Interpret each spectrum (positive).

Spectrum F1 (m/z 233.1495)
1) m/z:64.0786 int:253
2) m/z:74.0602 int:999 label:C3H8NO+
3) m/z:86.0968 int:378 label:C5H12N+
4) m/z:96.9542 int:222
5) m/z:136.0687 int:235
What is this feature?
Ion formula C10H21N2O4+; adduct and structure open. Likely class: Carboxylic acids and derivatives. RT = 0.1 min Energy setting: 50.
Chance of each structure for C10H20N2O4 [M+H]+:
- 10% Thr-Ile, CCC(C)C(NC(=O)C(N)C(C)O)C(=O)O
- 90% not listed

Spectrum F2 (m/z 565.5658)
1) m/z:125.0904 int:139
2) m/z:282.2785 int:999 label:C18H36NO+
3) m/z:309.3260 int:172 label:C20H41N2+
4) m/z:310.3087 int:727
5) m/z:421.7460 int:127
Best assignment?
Ion formula C36H73N2O2+; adduct and structure open. RT = 0.1 min Energy setting: 50.
Chance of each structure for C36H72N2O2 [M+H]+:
- 34% N-[2-(hexadecanoylamino)ethyl]octadecanamide, CCCCCCCCCCCCCCCCCC(=O)NCCNC(=O)CCCCCCCCCCCCCCC
- 6% N-[4-(hexadecanoylamino)butyl]hexadecanamide, CCCCCCCCCCCCCCCC(=O)NCCCCNC(=O)CCCCCCCCCCCCCCC
- 60% not listed

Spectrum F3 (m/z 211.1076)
1) m/z:68.0497 int:92 label:C4H6N+
2) m/z:70.0651 int:968 label:C4H8N+
3) m/z:72.0806 int:197 label:C4H10N+
4) m/z:86.0965 int:202 label:C5H12N+
5) m/z:98.0599 int:999 label:C5H8NO+
6) m/z:111.0559 int:189 label:C5H7N2O+
7) m/z:126.0554 int:100 label:C6H8NO2+ (loss of C4H7NO)
Annotation?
Ion formula C10H15N2O3+; adduct and structure open. RT = 0.1 min Energy setting: 50.
Chance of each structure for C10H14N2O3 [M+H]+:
- 10% Cyclic-Pro-hyp, O=C1C2CC(O)CN2C(=O)C2CCCN12
- 90% not listed

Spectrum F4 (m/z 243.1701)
1) m/z:58.9541 int:111
2) m/z:70.0652 int:259 label:C4H8N+
3) m/z:84.0444 int:200 label:C4H6NO+
4) m/z:84.0808 int:423 label:C5H10N+
5) m/z:86.0962 int:263 label:C5H12N+
6) m/z:98.0601 int:610 label:C5H8NO+
7) m/z:98.0965 int:999 label:C6H12N+
8) m/z:126.0554 int:155 label:C6H8NO2+
9) m/z:171.8795 int:122
10) m/z:197.1293 int:151
11) m/z:226.1615 int:122
What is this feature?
Ion formula C12H23N2O3+; adduct and structure open. RT = 0.1 min Energy setting: 50.

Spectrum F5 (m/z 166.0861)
1) m/z:79.0543 int:16 label:C6H7+ (loss of C3H5NO2)
2) m/z:93.0700 int:36 label:C7H9+ (loss of C2H3NO2)
3) m/z:103.0542 int:178 label:C8H7+ (loss of CH5NO2)
4) m/z:107.0495 int:31 label:C7H7O+ (loss of C2H5NO)
5) m/z:120.0807 int:999 label:C8H10N+ (loss of CH2O2)
6) m/z:121.0757 int:10
7) m/z:131.0491 int:14 label:C9H7O+ (loss of H2O + NH3)
What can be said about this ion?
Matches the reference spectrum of Phenylalanine. Formula C9H11NO2, ion [M+H]+, structure NC(Cc1ccccc1)C(=O)O. Belongs to Carboxylic acids and derivatives. RT = 0.1 min Energy setting: 50.

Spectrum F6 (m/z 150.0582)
1) m/z:56.0494 int:999 label:C3H6N+ (loss of C2H6O2S)
2) m/z:57.0336 int:55 label:C3H5O+ (loss of C2H7NOS)
3) m/z:61.0105 int:714 label:C2H5S+ (loss of C3H7NO2)
4) m/z:64.9944 int:60
5) m/z:74.0238 int:90 label:C2H4NO2+ (loss of C3H8S)
6) m/z:87.0264 int:132 label:C4H7S+ (loss of CH5NO2)
7) m/z:94.0986 int:54
8) m/z:102.0551 int:84 label:C4H8NO2+ (loss of CH4S)
9) m/z:104.0525 int:369 label:C4H10NS+ (loss of CH2O2)
10) m/z:133.0319 int:252 label:C5H9O2S+ (loss of NH3)
What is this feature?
C5H11NO2S, seen as [M+H]+. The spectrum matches Methionine, CSCCC(N)C(=O)O (MSI level 2). RT = 0.1 min Energy setting: 50.

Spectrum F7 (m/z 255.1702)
1) m/z:70.0648 int:999 label:C4H8N+
2) m/z:72.0812 int:900 label:C4H10N+
3) m/z:86.0964 int:953 label:C5H12N+
4) m/z:148.1889 int:750
5) m/z:185.1642 int:786 label:C10H21N2O+ (loss of C3H2O2)
Which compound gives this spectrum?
Ion formula C13H23N2O3+; adduct and structure open. RT = 0.1 min Energy setting: 50.

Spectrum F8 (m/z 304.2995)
1) m/z:58.0650 int:350 label:C3H8N+
2) m/z:91.0541 int:999 label:C7H7+
3) m/z:212.2371 int:208 label:C14H30N+ (loss of C7H8)
4) m/z:215.1826 int:15
5) m/z:304.2994 int:314 label:C21H38N+ precursor
What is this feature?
[M]+ of C21H38N: Benzododecinium, CCCCCCCCCCCC[N+](C)(C)Cc1ccccc1, or an isomer much like it. Likely class: Benzene and substituted derivatives. RT = 0.1 min Energy setting: 50.
Chance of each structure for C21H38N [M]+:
- 97% Benzododecinium, CCCCCCCCCCCC[N+](C)(C)Cc1ccccc1
- 3% not listed

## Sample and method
Organism: Escherichia coli
Instrument: Thermo Orbitrap Exploris 240
Material: culture supernatant
Strain: clinical isolate
Time: 2 h
Dose: 4x MIC
Sample: sample source: E coli bacteria medium supernatant; treatment: 4MIC CZA - 0MIC TGC
Project: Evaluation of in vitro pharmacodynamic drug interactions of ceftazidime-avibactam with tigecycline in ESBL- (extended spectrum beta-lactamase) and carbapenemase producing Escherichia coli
